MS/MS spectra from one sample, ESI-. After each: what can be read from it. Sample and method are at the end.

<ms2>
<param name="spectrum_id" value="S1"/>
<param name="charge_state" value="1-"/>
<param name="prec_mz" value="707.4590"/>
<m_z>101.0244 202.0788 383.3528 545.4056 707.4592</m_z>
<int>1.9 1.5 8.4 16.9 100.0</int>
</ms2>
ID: Likely formula C36H68O13 ([M-H]-, ion C36H67O13-). Estimated probability 0.99.
Annotated peaks: 707.4592 = precursor; 545.4056 = C30H57O8- (loss of C6H10O5); 383.3528 = C24H47O3-; 101.0244 = C4H5O3-

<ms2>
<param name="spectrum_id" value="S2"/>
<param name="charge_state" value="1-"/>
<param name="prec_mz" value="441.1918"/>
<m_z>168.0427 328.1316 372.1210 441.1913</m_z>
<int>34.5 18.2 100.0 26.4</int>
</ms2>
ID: Ion formula C25H29O7-; adduct and structure open. Estimated probability 0.95.
Annotated peaks: 441.1913 = precursor; 372.1210 = C20H20O7-•; 328.1316 = C19H20O5-•; 168.0427 = C8H8O4-•

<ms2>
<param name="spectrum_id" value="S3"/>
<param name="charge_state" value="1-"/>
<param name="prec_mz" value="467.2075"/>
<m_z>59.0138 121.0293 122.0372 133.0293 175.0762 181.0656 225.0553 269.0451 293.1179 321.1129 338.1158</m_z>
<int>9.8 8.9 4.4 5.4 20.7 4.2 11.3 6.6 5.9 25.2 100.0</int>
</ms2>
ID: Likely formula C27H32O7 ([M-H]-, ion C27H31O7-). Estimated probability 0.92.
Annotated peaks: 338.1158 = C20H18O5-•; 321.1129 = C20H17O4- (loss of C7H14O3); 293.1179 = C19H17O3- (loss of C8H14O4); 269.0451 = C15H9O5- (loss of C12H22O2); 225.0553 = C14H9O3-; 181.0656 = C13H9O-; 175.0762 = C11H11O2-; 133.0293 = C8H5O2-; 121.0293 = C7H5O2-; 59.0138 = C2H3O2-
Chance of each structure for C27H32O7 [M-H]-: CC(=O)OCc1c(OCC=C(C)C)c(C)cc(O)c1C(=O)c1c(O)ccc(CC=C(C)C)c1O (in silico) 14%; something else 86%

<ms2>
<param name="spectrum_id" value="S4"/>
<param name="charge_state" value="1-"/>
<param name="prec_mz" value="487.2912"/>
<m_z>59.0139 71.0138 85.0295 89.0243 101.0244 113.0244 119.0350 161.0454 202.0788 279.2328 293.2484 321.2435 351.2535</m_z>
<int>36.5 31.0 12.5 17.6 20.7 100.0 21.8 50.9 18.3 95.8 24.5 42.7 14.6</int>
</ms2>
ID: Ion formula C25H43O9-; adduct and structure open. Estimated probability 0.97.
Annotated peaks: 351.2535 = C21H35O4- (loss of C4H8O5); 321.2435 = C20H33O3- (loss of C5H10O6); 293.2484 = C19H33O2- (loss of C6H10O7); 279.2328 = C18H31O2-; 161.0454 = C6H9O5-; 119.0350 = C4H7O4-; 113.0244 = C5H5O3-; 101.0244 = C4H5O3-; 89.0243 = C3H5O3-; 85.0295 = C4H5O2-; 71.0138 = C3H3O2-; 59.0139 = C2H3O2-

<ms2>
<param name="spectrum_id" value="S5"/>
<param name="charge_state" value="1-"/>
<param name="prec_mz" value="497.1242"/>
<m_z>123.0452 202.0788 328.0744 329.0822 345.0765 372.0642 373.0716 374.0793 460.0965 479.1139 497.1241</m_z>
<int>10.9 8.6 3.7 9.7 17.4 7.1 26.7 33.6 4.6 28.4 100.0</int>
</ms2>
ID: Likely formula C29H22O8 ([M-H]-, ion C29H21O8-). Estimated probability 0.89.
Annotated peaks: 497.1241 = precursor; 479.1139 = C29H19O7- (loss of H2O); 460.0965 = C29H16O6-•; 374.0793 = C22H14O6-•; 373.0716 = C22H13O6- (loss of C7H8O2); 372.0642 = C22H12O6-•; 345.0765 = C21H13O5- (loss of C8H8O3); 329.0822 = C21H13O4- (loss of C8H8O4); 328.0744 = C21H12O4-•; 123.0452 = C7H7O2-

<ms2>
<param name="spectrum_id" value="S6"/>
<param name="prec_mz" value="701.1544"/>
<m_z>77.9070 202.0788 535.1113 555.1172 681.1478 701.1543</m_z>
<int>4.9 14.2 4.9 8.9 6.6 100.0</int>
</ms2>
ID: No annotation.

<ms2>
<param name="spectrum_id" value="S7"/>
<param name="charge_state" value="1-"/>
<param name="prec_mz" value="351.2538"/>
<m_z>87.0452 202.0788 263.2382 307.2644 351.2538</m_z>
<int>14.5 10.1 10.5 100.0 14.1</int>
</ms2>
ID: Likely formula C21H36O4 ([M-H]-, ion C21H35O4-). Estimated probability 0.98.
Annotated peaks: 351.2538 = precursor; 307.2644 = C20H35O2- (loss of CO2); 263.2382 = C18H31O- (loss of C3H4O3); 87.0452 = C4H7O2-

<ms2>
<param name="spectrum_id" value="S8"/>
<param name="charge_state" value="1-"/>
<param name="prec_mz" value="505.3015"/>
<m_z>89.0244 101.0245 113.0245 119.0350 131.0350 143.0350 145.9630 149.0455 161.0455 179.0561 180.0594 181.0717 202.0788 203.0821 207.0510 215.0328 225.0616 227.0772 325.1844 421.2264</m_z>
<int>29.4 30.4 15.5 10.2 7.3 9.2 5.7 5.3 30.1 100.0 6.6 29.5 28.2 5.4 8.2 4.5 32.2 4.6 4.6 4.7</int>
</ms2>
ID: Ion formula C25H45O10-; adduct and structure open. Another ion of the same compound would help confirm this. Estimated probability 0.93.
Annotated peaks: 227.0772 = C7H15O8-; 225.0616 = C7H13O8-; 207.0510 = C7H11O7-; 181.0717 = C6H13O6-; 179.0561 = C6H11O6-; 161.0455 = C6H9O5-; 149.0455 = C5H9O5-; 143.0350 = C6H7O4-; 131.0350 = C5H7O4-; 119.0350 = C4H7O4-; 113.0245 = C5H5O3-; 101.0245 = C4H5O3-; 89.0244 = C3H5O3-

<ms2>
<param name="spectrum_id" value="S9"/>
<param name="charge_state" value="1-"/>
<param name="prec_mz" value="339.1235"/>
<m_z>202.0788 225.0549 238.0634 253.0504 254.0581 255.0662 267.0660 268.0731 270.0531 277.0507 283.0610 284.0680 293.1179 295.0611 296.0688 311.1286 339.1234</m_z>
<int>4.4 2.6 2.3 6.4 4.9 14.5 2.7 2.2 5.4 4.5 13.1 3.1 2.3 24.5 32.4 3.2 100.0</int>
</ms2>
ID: Ion formula C20H19O5-; adduct and structure open. Estimated probability 0.98.
Annotated peaks: 339.1234 = precursor; 311.1286 = C19H19O4- (loss of CO); 296.0688 = C17H12O5-•; 295.0611 = C17H11O5- (loss of C3H8); 293.1179 = C19H17O3- (loss of CH2O2); 283.0610 = C16H11O5- (loss of C4H8); 277.0507 = C17H9O4- (loss of C3H10O); 270.0531 = C15H10O5-•; 267.0660 = C16H11O4- (loss of C4H8O); 255.0662 = C15H11O4- (loss of C5H8O); 254.0581 = C15H10O4-•; 253.0504 = C15H9O4- (loss of C5H10O); 225.0549 = C14H9O3- (loss of C6H10O2)

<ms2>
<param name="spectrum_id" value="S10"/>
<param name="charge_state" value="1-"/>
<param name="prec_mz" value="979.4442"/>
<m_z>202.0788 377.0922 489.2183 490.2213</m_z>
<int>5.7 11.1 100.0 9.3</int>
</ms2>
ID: Ion formula C64H59N4O6-; adduct and structure open. Another ion of the same compound would help confirm this. Estimated probability 0.97.
Annotated peaks: 489.2183 = C32H29N2O3-; 377.0922 = C24H13N2O3-

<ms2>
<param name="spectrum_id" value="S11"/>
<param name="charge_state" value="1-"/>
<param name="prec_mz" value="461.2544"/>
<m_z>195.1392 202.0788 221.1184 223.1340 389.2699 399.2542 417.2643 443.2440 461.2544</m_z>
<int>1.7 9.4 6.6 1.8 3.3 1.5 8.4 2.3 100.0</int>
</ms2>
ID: Ion formula C26H37O7-; adduct and structure open. Estimated probability 1.00.
Annotated peaks: 461.2544 = precursor; 443.2440 = C26H35O6- (loss of H2O); 417.2643 = C25H37O5- (loss of CO2); 399.2542 = C25H35O4- (loss of CH2O3); 389.2699 = C24H37O4- (loss of C2O3); 223.1340 = C13H19O3-; 221.1184 = C13H17O3-; 195.1392 = C12H19O2-

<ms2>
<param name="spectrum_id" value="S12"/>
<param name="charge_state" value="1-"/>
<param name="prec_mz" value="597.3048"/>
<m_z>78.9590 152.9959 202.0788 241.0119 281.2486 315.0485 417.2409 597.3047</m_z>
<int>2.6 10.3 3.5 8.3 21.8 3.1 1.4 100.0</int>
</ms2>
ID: [M-H]- of LPI 18:1, C27H51O12P (rule-based lipid annotation).
Annotated peaks: 597.3047 = precursor; 417.2409 = C21H38O6P- (loss of C6H12O6); 315.0485 = C9H16O10P-; 281.2486 = C18H33O2-; 241.0119 = C6H10O8P-; 152.9959 = C3H6O5P-; 78.9590 = O3P-

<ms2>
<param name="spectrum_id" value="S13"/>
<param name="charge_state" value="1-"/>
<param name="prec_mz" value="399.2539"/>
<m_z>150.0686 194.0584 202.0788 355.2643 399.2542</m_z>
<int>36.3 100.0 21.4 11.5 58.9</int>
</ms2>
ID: Likely formula C25H36O4 ([M-H]-, ion C25H35O4-). Estimated probability 0.99.
Annotated peaks: 399.2542 = precursor; 355.2643 = C24H35O2- (loss of CO2); 194.0584 = C10H10O4-•; 150.0686 = C9H10O2-•
Chance of each structure for C25H36O4 [M-H]-: CC(C)=CCCC(C)=CCCC(C)=CCC1(C)C(=O)C(C)=C(O)C(C(=O)O)=C1C 10%; COc1cc(CCC(=O)O)ccc1OCC=C(C)CCC=C(C)CCC=C(C)C 5%; something else 85%

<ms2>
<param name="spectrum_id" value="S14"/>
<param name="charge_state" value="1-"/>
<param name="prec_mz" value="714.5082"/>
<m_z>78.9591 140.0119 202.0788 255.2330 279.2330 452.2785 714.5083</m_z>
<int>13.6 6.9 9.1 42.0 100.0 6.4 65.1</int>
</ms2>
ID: PE 16:0_18:2, C39H74NO8P, [M-H]-; phosphatidylethanolamine by its class-specific fragments.
Annotated peaks: 714.5083 = precursor; 452.2785 = C21H43NO7P-; 279.2330 = C18H31O2-; 255.2330 = C16H31O2-; 140.0119 = C2H7NO4P-; 78.9591 = O3P-

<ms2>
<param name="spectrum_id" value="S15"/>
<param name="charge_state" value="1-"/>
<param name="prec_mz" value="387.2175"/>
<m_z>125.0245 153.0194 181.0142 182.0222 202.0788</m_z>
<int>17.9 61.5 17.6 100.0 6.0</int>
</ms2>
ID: Likely formula C23H32O5 ([M-H]-, ion C23H31O5-). Estimated probability 0.98.
Annotated peaks: 182.0222 = C8H6O5-•; 181.0142 = C8H5O5-; 153.0194 = C7H5O4-; 125.0245 = C6H5O3-
Chance of each structure for C23H32O5 [M-H]-: COC(=O)c1cc(O)c(O)c(OCC=C(C)CCC=C(C)CCC=C(C)C)c1 5%; CC(C)=CCCC(C)=CCCC(C)=CCOc1c(C)c(C=O)c(O)c(O)c1O (in silico) 3%; COC(=O)c1cc(O)c(OCC=C(C)CCC=C(C)CCC=C(C)C)c(O)c1 3%; something else 89%

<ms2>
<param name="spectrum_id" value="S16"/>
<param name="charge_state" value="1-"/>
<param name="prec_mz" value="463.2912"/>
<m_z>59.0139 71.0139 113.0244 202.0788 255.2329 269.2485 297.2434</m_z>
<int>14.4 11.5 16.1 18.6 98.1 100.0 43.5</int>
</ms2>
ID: Ion formula C23H43O9-; adduct and structure open. Estimated probability 0.96.
Annotated peaks: 297.2434 = C18H33O3- (loss of C5H10O6); 269.2485 = C17H33O2- (loss of C6H10O7); 255.2329 = C16H31O2-; 113.0244 = C5H5O3-; 71.0139 = C3H3O2-; 59.0139 = C2H3O2-

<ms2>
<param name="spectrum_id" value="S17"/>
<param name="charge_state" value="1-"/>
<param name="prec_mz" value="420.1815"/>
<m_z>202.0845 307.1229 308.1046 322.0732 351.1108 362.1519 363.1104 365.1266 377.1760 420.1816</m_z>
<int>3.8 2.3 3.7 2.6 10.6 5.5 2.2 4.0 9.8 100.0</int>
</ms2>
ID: Formula C25H27NO5 ([M-H]-), rings plus double bonds: 13. No structure assigned.
Annotated peaks: 420.1816 = precursor; 377.1760 = C24H25O4- (loss of HNCO); 365.1266 = C21H19NO5-•; 363.1104 = C21H17NO5-•; 362.1519 = C23H22O4-•; 351.1108 = C20H17NO5-•; 308.1046 = C19H16O4-•

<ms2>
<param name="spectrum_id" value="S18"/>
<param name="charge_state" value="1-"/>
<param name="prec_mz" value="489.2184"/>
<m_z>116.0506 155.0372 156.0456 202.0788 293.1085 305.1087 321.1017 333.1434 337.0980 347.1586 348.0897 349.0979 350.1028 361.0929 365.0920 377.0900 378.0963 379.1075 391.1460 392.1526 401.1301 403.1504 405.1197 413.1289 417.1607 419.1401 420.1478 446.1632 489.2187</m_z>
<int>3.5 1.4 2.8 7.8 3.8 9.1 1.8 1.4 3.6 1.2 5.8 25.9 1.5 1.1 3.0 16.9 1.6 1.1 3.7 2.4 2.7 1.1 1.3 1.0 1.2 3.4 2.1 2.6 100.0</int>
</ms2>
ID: Likely formula C32H30N2O3 ([M-H]-, ion C32H29N2O3-). Estimated probability 0.95.
Annotated peaks: 489.2187 = precursor; 446.1632 = C29H22N2O3-•; 419.1401 = C27H19N2O3- (loss of C5H10); 417.1607 = C28H21N2O2- (loss of C4H8O); 401.1301 = C27H17N2O2- (loss of C5H12O); 391.1460 = C26H19N2O2- (loss of C6H10O); 349.0979 = C23H13N2O2- (loss of C9H16O); 348.0897 = C23H12N2O2-•; 337.0980 = C22H13N2O2- (loss of C10H16O); 305.1087 = C22H13N2- (loss of C10H16O3); 293.1085 = C21H13N2- (loss of C11H16O3); 156.0456 = C10H6NO-; 116.0506 = C8H6N-
Chance of each structure for C32H30N2O3 [M-H]-: Terrequinone A, C=CC(C)(C)c1[nH]c2ccccc2c1C1=C(O)C(=O)C(c2c[nH]c3ccccc23)=C(CC=C(C)C)C1=O 19%; C=CC(C)(C)c1[nH]c2ccccc2c1C1=C(CC=C(C)C)C(O)=C(c2c[nH]c3ccccc23)C(=O)C1=O 11%; C=CC(C)(C)n1cc(C2=C(O)C(=O)C(c3c[nH]c4ccccc34)=C(CC=C(C)C)C2=O)c2ccccc21 (in silico) 7%; something else 63%
